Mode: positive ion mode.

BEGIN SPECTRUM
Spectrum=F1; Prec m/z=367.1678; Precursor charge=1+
160.0759 <100.0> C10H10NO+
226.1225 <27.4> C15H16NO+
148.0755 <17.5> C9H10NO+
190.0869 <14.8> C11H12NO2+
140.0704 <14.0> C7H10NO2+
184.0762 <13.5> C12H10NO+
182.0826 <11.5> C12H10N2+•
98.0595 <11.2> C5H8NO+
192.0653 <9.1> C10H10NO3+
266.1175 <8.5> C17H16NO2+
307.1447 <8.2> C19H19N2O2+ (C2H4O2 lost)
70.0658 <7.9> C4H8N+
238.1232 <7.6> C16H16NO+
125.0228 <6.1> C6H5O3+
214.1239 <6.1>
349.1555 <5.0> C21H21N2O3+ (H2O lost)
197.0832 <4.9>
196.0760 <4.8> C13H10NO+
237.1026 <4.6> C15H13N2O+
120.0802 <4.0> C8H10N+
241.0961 <3.8>
162.0916 <3.6>
END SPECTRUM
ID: C21H23N2O4+; most likely C21H22N2O4 as [M+H]+. No structure assigned. RT = 481 s.
Ranked candidates for C21H22N2O4 [M+H]+: Speradine a, CC(=O)C1=C(O)C2C3C4C(=O)N(C)c5cccc(c54)CC3C(C)(C)N2C1=O (42%); other (58%)

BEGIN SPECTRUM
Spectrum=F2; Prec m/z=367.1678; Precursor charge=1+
367.1652 <100.0> C21H23N2O4+ (precursor)
349.1544 <11.9> C21H21N2O3+ (H2O lost)
266.1177 <10.5> C17H16NO2+
182.0796 <7.3> C9H12NO3+
226.1220 <7.3> C15H16NO+
160.0749 <6.3> C10H10NO+
350.1382 <4.4> C21H20NO4+ (NH3 lost)
325.1559 <4.1> C19H21N2O3+ (C2H2O lost)
307.1433 <3.6> C19H19N2O2+ (C2H4O2 lost)
332.1284 <1.9> C21H18NO3+ (H2O + NH3 lost)
79.0534 <1.8> C6H7+
283.1434 <1.8> C17H19N2O2+ (C4H4O2 lost)
121.1019 <1.7> C9H13+
109.0991 <1.4>
251.1137 <1.4> C13H17NO4+•
190.0867 <1.3> C11H12NO2+
164.0712 <1.3> C9H10NO2+
291.1133 <1.2> C18H15N2O2+ (C3H8O2 lost)
308.1305 <1.1>
265.1286 <1.0>
208.0976 <1.0> C11H14NO3+
254.0792 <1.0> C15H12NO3+
END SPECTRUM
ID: C21H23N2O4+; most likely C21H22N2O4 as [M+H]+. No structure assigned. RT = 484 s.
Ranked candidates for C21H22N2O4 [M+H]+: Speradine a, CC(=O)C1=C(O)C2C3C4C(=O)N(C)c5cccc(c54)CC3C(C)(C)N2C1=O (39%); other (61%)

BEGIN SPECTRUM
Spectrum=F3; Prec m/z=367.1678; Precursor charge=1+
160.0756 <100.0> C10H10NO+
226.1222 <21.9> C15H16NO+
184.0758 <17.6> C12H10NO+
182.0807 <13.2> C9H12NO3+
307.1429 <12.3> C19H19N2O2+ (C2H4O2 lost)
148.0748 <12.2> C9H10NO+
212.1058 <10.5> C14H14NO+
140.0698 <9.9> C7H10NO2+
192.0657 <8.4> C10H10NO3+
238.1226 <8.1> C16H16NO+
190.0848 <7.9> C11H12NO2+
266.1182 <6.9> C17H16NO2+
196.0765 <6.7> C13H10NO+
143.0714 <6.3>
158.0964 <6.3> C11H12N+
162.0915 <6.2> C10H12NO+
237.1017 <5.8> C15H13N2O+
210.0919 <5.6> C14H12NO+
125.0233 <5.5> C6H5O3+
349.1529 <5.3> C21H21N2O3+ (H2O lost)
197.0814 <5.2> C10H13O4+
83.0485 <5.1> C5H7O+
END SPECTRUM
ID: C21H23N2O4+; most likely C21H22N2O4 as [M+H]+. No structure assigned. RT = 472 s.
Ranked candidates for C21H22N2O4 [M+H]+: Speradine a, CC(=O)C1=C(O)C2C3C4C(=O)N(C)c5cccc(c54)CC3C(C)(C)N2C1=O (42%); other (58%)

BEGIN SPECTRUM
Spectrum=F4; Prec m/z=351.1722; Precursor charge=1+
210.1277 <100.0> C15H16N+
98.0591 <67.6> C5H8NO+
140.0702 <51.8> C7H10NO2+
70.0646 <36.6> C4H8N+
196.1111 <26.6> C14H14N+
181.0888 <24.5> C13H11N+•
195.1053 <22.2>
125.0231 <21.8> C6H5O3+
182.0831 <20.7> C12H10N2+•
194.0971 <15.8> C14H12N+
168.0797 <12.7> C12H10N+
67.0166 <10.8> C4H3O+
69.0696 <9.2> C5H9+
71.0854 <9.2> C5H11+
42.0333 <8.8> C2H4N+
146.0588 <6.5> C9H8NO+
43.0167 <6.3> C2H3O+
116.0698 <6.3> C5H10NO2+
153.0784 <5.8>
43.0538 <5.7> C3H7+
109.0638 <5.6> C7H9O+
141.0695 <5.5> C11H9+
END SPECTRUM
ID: C21H23N2O3+; most likely C21H22N2O3 as [M+H]+. No structure assigned. RT = 481 s

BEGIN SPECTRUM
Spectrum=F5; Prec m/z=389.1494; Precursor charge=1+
389.1481 <100.0> C21H22N2NaO4+ (precursor)
60.0441 <93.1> C2H6NO+
44.0494 <75.9> C2H6N+
43.0181 <59.6> C2H3O+
102.0511 <47.7>
70.0285 <46.3> C3H4NO+
87.0554 <45.1> C3H7N2O+
371.1323 <42.6>
111.1157 <38.0> C8H15+
81.0697 <34.0> C6H9+
229.0358 <29.6>
168.0793 <28.6> C12H10N+
266.2829 <25.6>
203.1425 <24.6> C14H19O+
110.1049 <16.0>
98.9757 <14.7>
122.9097 <13.0>
291.3028 <4.6>
43.0476 <1.7>
70.0661 <1.7>
87.1049 <1.7>
END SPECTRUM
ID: C21H22N2NaO4+; most likely C21H22N2O4 as [M+Na]+. No structure assigned. Likely class: Isoindoles and derivatives. Another ion of the same compound would help confirm this. RT = 483 s

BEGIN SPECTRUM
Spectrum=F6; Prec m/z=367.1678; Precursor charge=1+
160.0762 <100.0> C10H10NO+
226.1219 <31.3> C15H16NO+
184.0762 <26.1> C12H10NO+
148.0751 <18.2> C9H10NO+
98.0590 <12.5> C5H8NO+
158.0971 <11.8> C11H12N+
182.0810 <11.7> C9H12NO3+
192.0652 <10.6> C10H10NO3+
162.0901 <10.2> C10H12NO+
307.1444 <9.8> C19H19N2O2+ (C2H4O2 lost)
237.1031 <9.5> C15H13N2O+
212.1070 <8.8> C14H14NO+
266.1167 <8.6> C17H16NO2+
140.0697 <7.3> C7H10NO2+
190.0850 <6.9> C11H12NO2+
279.1496 <6.3> C18H19N2O+ (C3H4O3 lost)
105.0695 <6.3> C8H9+
197.0834 <6.2>
248.1056 <6.2> C17H14NO+
280.0871 <5.3>
235.0850 <5.2> C15H11N2O+
167.0730 <5.1>
END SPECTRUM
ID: C21H23N2O4+; most likely C21H22N2O4 as [M+H]+. No structure assigned. RT = 474 s.
Ranked candidates for C21H22N2O4 [M+H]+: Speradine a, CC(=O)C1=C(O)C2C3C4C(=O)N(C)c5cccc(c54)CC3C(C)(C)N2C1=O (42%); other (58%)

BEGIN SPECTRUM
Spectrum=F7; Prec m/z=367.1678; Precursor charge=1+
160.0758 <100.0> C10H10NO+
226.1228 <21.5> C15H16NO+
98.0592 <18.3> C5H8NO+
184.0746 <16.9> C12H10NO+
148.0755 <14.8> C9H10NO+
140.0706 <13.7> C7H10NO2+
279.1498 <9.4> C18H19N2O+ (C3H4O3 lost)
196.0760 <8.7> C13H10NO+
306.1343 <8.3>
190.0854 <8.1> C11H12NO2+
210.0931 <7.7>
237.1022 <7.6> C15H13N2O+
158.0967 <7.0> C11H12N+
146.0594 <6.7> C9H8NO+
290.0823 <6.3> C18H12NO3+ (C3H11NO lost)
185.1194 <5.9>
304.1316 <5.6> C20H18NO2+ (CH5NO2 lost)
182.0800 <5.4> C9H12NO3+
70.0648 <5.3> C4H8N+
238.1218 <5.2> C16H16NO+
266.1179 <5.2> C17H16NO2+
192.0657 <5.1> C10H10NO3+
END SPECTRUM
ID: C21H23N2O4+; most likely C21H22N2O4 as [M+H]+. No structure assigned. RT = 478 s.
Ranked candidates for C21H22N2O4 [M+H]+: Speradine a, CC(=O)C1=C(O)C2C3C4C(=O)N(C)c5cccc(c54)CC3C(C)(C)N2C1=O (42%); other (58%)

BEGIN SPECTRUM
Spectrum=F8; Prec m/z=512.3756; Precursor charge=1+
69.0691 <100.0> C5H9+
57.0691 <25.2> C4H9+
83.0854 <20.1> C6H11+
159.1160 <18.5> C12H15+
81.0693 <16.9> C6H9+
95.0847 <15.4> C7H11+
145.1005 <13.0> C11H13+
93.0691 <12.9> C7H9+
105.0690 <10.8> C8H9+
147.1169 <10.6> C11H15+
121.1008 <8.9> C9H13+
41.0381 <8.7> C3H5+
107.0850 <8.7> C8H11+
55.0534 <7.3> C4H7+
131.0853 <6.6> C10H11+
161.1315 <6.5> C12H17+
91.0532 <6.4> C7H7+
119.0854 <6.3> C9H11+
79.0536 <6.0> C6H7+
88.0388 <5.8> C3H6NO2+
149.1323 <4.9> C11H17+
74.0231 <4.3> C2H4NO2+
END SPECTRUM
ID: The ion is C32H50NO4+. RT = 501 s

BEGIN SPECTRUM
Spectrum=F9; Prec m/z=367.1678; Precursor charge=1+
160.0758 <100.0> C10H10NO+
226.1216 <34.5> C15H16NO+
184.0754 <25.4> C12H10NO+
182.0811 <16.0> C9H12NO3+
148.0751 <14.0> C9H10NO+
192.0643 <12.6> C10H10NO3+
43.0166 <10.0> C2H3O+
162.0914 <8.9> C10H12NO+
266.1172 <8.7> C17H16NO2+
307.1444 <8.5> C19H19N2O2+ (C2H4O2 lost)
158.0969 <8.2> C11H12N+
130.0636 <8.2>
164.0706 <7.1> C9H10NO2+
98.0601 <7.1> C5H8NO+
199.0976 <6.9>
67.0537 <6.8> C5H7+
306.1335 <6.6>
190.0862 <6.6> C11H12NO2+
262.1236 <6.5> C18H16NO+
224.0721 <6.3>
140.0695 <6.2> C7H10NO2+
125.0234 <6.1> C6H5O3+
END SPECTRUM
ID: C21H23N2O4+; most likely C21H22N2O4 as [M+H]+. No structure assigned. RT = 484 s.
Ranked candidates for C21H22N2O4 [M+H]+: Speradine a, CC(=O)C1=C(O)C2C3C4C(=O)N(C)c5cccc(c54)CC3C(C)(C)N2C1=O (42%); other (58%)

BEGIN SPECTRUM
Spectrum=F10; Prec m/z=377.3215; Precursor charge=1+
69.0690 <100.0> C5H9+
377.3189 <91.7> C28H41+ (precursor)
159.1167 <55.1> C12H15+
157.1011 <36.4> C12H13+
57.0695 <35.8> C4H9+
83.0857 <26.3> C6H11+
252.1880 <16.3> C19H24+•
251.1789 <14.8> C19H23+
253.1938 <13.3> C19H25+
171.1173 <13.0> C13H15+
41.0379 <12.7> C3H5+
125.1314 <10.6> C9H17+
197.1311 <10.5> C15H17+
299.1228 <8.7>
173.1309 <8.7> C13H17+
95.0863 <8.5> C7H11+
129.0703 <8.1> C10H9+
229.1938 <8.0> C17H25+
81.0702 <7.6> C6H9+
111.1156 <6.8> C8H15+
143.0863 <6.6>
169.1007 <6.3> C13H13+
END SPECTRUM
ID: The ion is C28H41+. Likely class: Steroids and steroid derivatives. RT = 475 s

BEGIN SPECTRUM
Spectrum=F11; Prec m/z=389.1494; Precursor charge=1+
389.1453 <100.0> C21H22N2NaO4+ (precursor)
45.0437 <70.7>
70.0639 <54.6> C4H8N+
292.0855 <54.2>
179.9952 <51.3>
44.0476 <37.1>
60.0441 <30.5> C2H6NO+
43.0530 <25.9> C3H7+
123.1135 <25.5>
56.0487 <24.5> C3H6N+
87.0543 <22.3> C3H7N2O+
248.1081 <18.4>
229.0717 <17.7> C14H10N2Na+
71.0850 <15.3> C5H11+
350.7134 <15.0>
249.1125 <14.4> C14H17O4+
98.9743 <12.0>
70.0284 <7.8> C3H4NO+
END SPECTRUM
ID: C21H22N2NaO4+; most likely C21H22N2O4 as [M+Na]+. No structure assigned. Another ion of the same compound would help confirm this. RT = 499 s

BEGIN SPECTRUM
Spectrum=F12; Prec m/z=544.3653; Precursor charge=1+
69.0692 <100.0> C5H9+
157.1005 <93.5> C12H13+
81.0697 <80.4> C6H9+
173.0953 <66.2> C12H13O+
55.0536 <65.1> C4H7+
134.0451 <57.0> C4H8NO4+
46.0280 <53.7> CH4NO+
88.0379 <53.0>
95.0846 <50.3> C7H11+
74.0234 <46.2> C2H4NO2+
93.0692 <36.0> C7H9+
107.0844 <29.3> C8H11+
135.1156 <28.4> C10H15+
121.1013 <28.1> C9H13+
143.0851 <28.0> C11H11+
175.1113 <27.7> C12H15O+
105.0690 <25.0> C8H9+
116.0334 <23.8> C4H6NO3+
57.0690 <21.4> C4H9+
159.1154 <20.2> C12H15+
83.0854 <20.0> C6H11+
91.0529 <19.6> C7H7+
END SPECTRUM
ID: The ion is C32H50NO6+. RT = 477 s

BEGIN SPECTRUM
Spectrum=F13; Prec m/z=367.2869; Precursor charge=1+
263.2374 <100.0> C18H31O+
367.2859 <85.4> C22H39O4+ (precursor)
245.2260 <40.4> C18H29+
81.0696 <23.2> C6H9+
109.1004 <18.2> C8H13+
95.0845 <17.5> C7H11+
67.0533 <12.5> C5H7+
87.0432 <10.1> C4H7O2+
161.1323 <9.7> C12H17+
149.1323 <8.7> C11H17+
135.1163 <8.2> C10H15+
151.1479 <8.0> C11H19+
137.1320 <7.9> C10H17+
175.1476 <7.4> C13H19+
69.0327 <7.2> C4H5O+
121.1010 <7.1> C9H13+
163.1488 <5.9> C12H19+
349.2739 <5.9> C22H37O3+ (H2O lost)
107.0841 <5.8> C8H11+
69.0689 <5.6> C5H9+
111.1159 <5.6> C8H15+
99.0808 <4.9> C6H11O+
END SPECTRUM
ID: The ion is C22H39O4+. RT = 485 s

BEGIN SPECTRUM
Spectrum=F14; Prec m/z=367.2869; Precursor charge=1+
263.2368 <100.0> C18H31O+
367.2849 <78.5> C22H39O4+ (precursor)
245.2264 <39.2> C18H29+
109.1004 <17.9> C8H13+
95.0851 <17.2> C7H11+
81.0696 <15.9> C6H9+
149.1323 <11.4> C11H17+
123.1170 <10.9> C9H15+
83.0853 <10.2> C6H11+
137.1321 <9.7> C10H17+
161.1320 <8.3> C12H17+
163.1489 <8.1>
111.1157 <7.3> C8H15+
97.1007 <7.2> C7H13+
87.0432 <6.8> C4H7O2+
67.0533 <6.6> C5H7+
121.1005 <6.5> C9H13+
349.2715 <6.1> C22H37O3+ (H2O lost)
69.0688 <5.8> C5H9+
125.0961 <5.6> C8H13O+
147.1173 <5.3> C11H15+
135.1159 <5.2> C10H15+
END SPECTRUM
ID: The ion is C22H39O4+. RT = 486 s

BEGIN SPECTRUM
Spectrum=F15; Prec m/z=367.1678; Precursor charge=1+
367.1653 <100.0> C21H23N2O4+ (precursor)
349.1541 <19.9> C21H21N2O3+ (H2O lost)
325.1547 <10.1> C19H21N2O3+ (C2H2O lost)
160.0760 <9.5> C10H10NO+
182.0801 <8.7> C9H12NO3+
266.1173 <8.3> C17H16NO2+
226.1215 <5.4> C15H16NO+
350.1388 <4.5> C21H20NO4+ (NH3 lost)
307.1422 <3.3> C19H19N2O2+ (C2H4O2 lost)
190.0863 <2.3> C11H12NO2+
298.0901 <2.0>
184.0755 <1.9> C12H10NO+
207.0868 <1.6>
162.0891 <1.0>
140.0325 <1.0>
156.0818 <1.0>
186.1274 <0.9> C13H16N+
148.0747 <0.9> C9H10NO+
306.0964 <0.9>
129.0693 <0.9> C10H9+
208.0979 <0.8>
150.0552 <0.8>
END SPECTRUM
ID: C21H23N2O4+; most likely C21H22N2O4 as [M+H]+. No structure assigned. RT = 501 s.
Ranked candidates for C21H22N2O4 [M+H]+: Speradine a, CC(=O)C1=C(O)C2C3C4C(=O)N(C)c5cccc(c54)CC3C(C)(C)N2C1=O (40%); other (60%)

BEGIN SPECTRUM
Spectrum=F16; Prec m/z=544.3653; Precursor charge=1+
69.0693 <100.0> C5H9+
157.1008 <81.6> C12H13+
173.0956 <56.3> C12H13O+
175.1111 <56.0> C12H15O+
88.0390 <55.6> C3H6NO2+
107.0848 <54.7> C8H11+
74.0233 <49.4> C2H4NO2+
134.0450 <40.4> C4H8NO4+
81.0698 <38.9> C6H9+
83.0849 <38.5> C6H11+
93.0692 <32.0> C7H9+
145.1002 <28.3> C11H13+
95.0852 <27.0> C7H11+
109.1012 <26.7> C8H13+
55.0534 <22.8> C4H7+
67.0534 <21.4> C5H7+
135.1161 <18.5> C10H15+
116.0331 <18.4> C4H6NO3+
161.0963 <17.6> C11H13O+
105.0690 <17.3> C8H9+
41.0383 <16.6> C3H5+
79.0541 <16.3> C6H7+
END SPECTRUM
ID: The ion is C32H50NO6+. RT = 474 s

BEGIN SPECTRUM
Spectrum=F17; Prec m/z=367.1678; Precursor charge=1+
160.0762 <100.0> C10H10NO+
148.0754 <31.2> C9H10NO+
184.0758 <28.9> C12H10NO+
226.1218 <28.9> C15H16NO+
182.0798 <18.2> C9H12NO3+
158.0963 <15.8> C11H12N+
98.0595 <15.1> C5H8NO+
192.0654 <14.6> C10H10NO3+
190.0855 <14.3> C11H12NO2+
70.0649 <13.1> C4H8N+
307.1439 <13.1> C19H19N2O2+ (C2H4O2 lost)
214.1226 <13.0> C14H16NO+
43.0167 <11.2> C2H3O+
262.1221 <10.0> C18H16NO+
117.0578 <8.7>
141.0701 <8.7> C11H9+
321.1572 <8.6> C20H21N2O2+ (CH2O2 lost)
122.0592 <8.5> C7H8NO+
196.0734 <8.4>
143.0718 <8.3>
279.1494 <8.0> C18H19N2O+ (C3H4O3 lost)
237.1045 <8.0>
END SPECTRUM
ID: C21H23N2O4+; most likely C21H22N2O4 as [M+H]+. No structure assigned. RT = 476 s.
Ranked candidates for C21H22N2O4 [M+H]+: Speradine a, CC(=O)C1=C(O)C2C3C4C(=O)N(C)c5cccc(c54)CC3C(C)(C)N2C1=O (42%); other (58%)

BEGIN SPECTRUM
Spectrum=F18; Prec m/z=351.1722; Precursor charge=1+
210.1276 <100.0> C15H16N+
98.0602 <31.5> C5H8NO+
140.0698 <26.4> C7H10NO2+
70.0646 <20.3> C4H8N+
125.0237 <19.4> C6H5O3+
182.0803 <17.6> C9H12NO3+
181.0881 <16.6> C13H11N+•
195.1037 <13.4> C14H13N+•
182.0952 <12.9> C13H12N+
83.0485 <12.6> C5H7O+
196.1120 <10.3> C14H14N+
208.1128 <8.2> C15H14N+
136.0740 <6.1>
43.0169 <4.9> C2H3O+
169.0874 <4.6>
168.0811 <4.3> C12H10N+
112.0757 <4.1> C6H10NO+
167.0730 <4.0>
55.0537 <3.8>
194.0957 <3.4>
212.0708 <3.3>
169.0988 <3.2>
END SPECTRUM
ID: C21H23N2O3+; most likely C21H22N2O3 as [M+H]+. No structure assigned. RT = 478 s

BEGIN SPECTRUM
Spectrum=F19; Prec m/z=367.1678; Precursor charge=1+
367.1648 <100.0> C21H23N2O4+ (precursor)
349.1543 <18.8> C21H21N2O3+ (H2O lost)
266.1177 <11.5> C17H16NO2+
160.0754 <7.1> C10H10NO+
350.1384 <7.0> C21H20NO4+ (NH3 lost)
182.0801 <6.4> C9H12NO3+
325.1532 <5.6> C19H21N2O3+ (C2H2O lost)
226.1224 <5.5> C15H16NO+
307.1432 <4.0> C19H19N2O2+ (C2H4O2 lost)
184.0759 <3.1> C12H10NO+
210.0906 <3.1> C14H12NO+
139.0402 <2.9>
263.1172 <2.2> C17H15N2O+
238.1213 <2.2> C16H16NO+
308.0901 <2.1> C18H14NO4+ (C3H9N lost)
190.0838 <2.0>
192.0661 <1.6> C10H10NO3+
146.0588 <1.6> C9H8NO+
279.1456 <1.4>
279.1756 <1.4>
156.0784 <1.4>
199.1473 <1.3> C15H19+
END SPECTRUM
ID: C21H23N2O4+; most likely C21H22N2O4 as [M+H]+. No structure assigned. RT = 472 s.
Ranked candidates for C21H22N2O4 [M+H]+: Speradine a, CC(=O)C1=C(O)C2C3C4C(=O)N(C)c5cccc(c54)CC3C(C)(C)N2C1=O (39%); other (61%)

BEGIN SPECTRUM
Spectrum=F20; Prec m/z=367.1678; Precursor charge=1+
367.1657 <100.0> C21H23N2O4+ (precursor)
349.1551 <17.7> C21H21N2O3+ (H2O lost)
226.1219 <10.8> C15H16NO+
266.1185 <8.2> C17H16NO2+
182.0809 <7.6> C9H12NO3+
160.0759 <7.5> C10H10NO+
325.1547 <7.0> C19H21N2O3+ (C2H2O lost)
350.1385 <4.2> C21H20NO4+ (NH3 lost)
307.1437 <4.1> C19H19N2O2+ (C2H4O2 lost)
279.1511 <2.9>
238.1247 <2.6>
190.0847 <1.8> C11H12NO2+
308.0915 <1.6> C18H14NO4+ (C3H9N lost)
265.0987 <1.6>
207.0878 <1.6>
255.1504 <1.4>
214.1233 <1.3> C14H16NO+
184.0758 <1.3> C12H10NO+
206.0822 <1.3>
203.0687 <1.2> C12H11O3+
228.1369 <1.2> C15H18NO+
140.0697 <1.0> C7H10NO2+
END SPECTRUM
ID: C21H23N2O4+; most likely C21H22N2O4 as [M+H]+. No structure assigned. RT = 478 s.
Ranked candidates for C21H22N2O4 [M+H]+: Speradine a, CC(=O)C1=C(O)C2C3C4C(=O)N(C)c5cccc(c54)CC3C(C)(C)N2C1=O (40%); other (60%)

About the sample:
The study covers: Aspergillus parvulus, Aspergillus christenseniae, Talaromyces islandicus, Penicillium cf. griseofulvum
MS platform: 6545 Q-TOF LC/MS
Study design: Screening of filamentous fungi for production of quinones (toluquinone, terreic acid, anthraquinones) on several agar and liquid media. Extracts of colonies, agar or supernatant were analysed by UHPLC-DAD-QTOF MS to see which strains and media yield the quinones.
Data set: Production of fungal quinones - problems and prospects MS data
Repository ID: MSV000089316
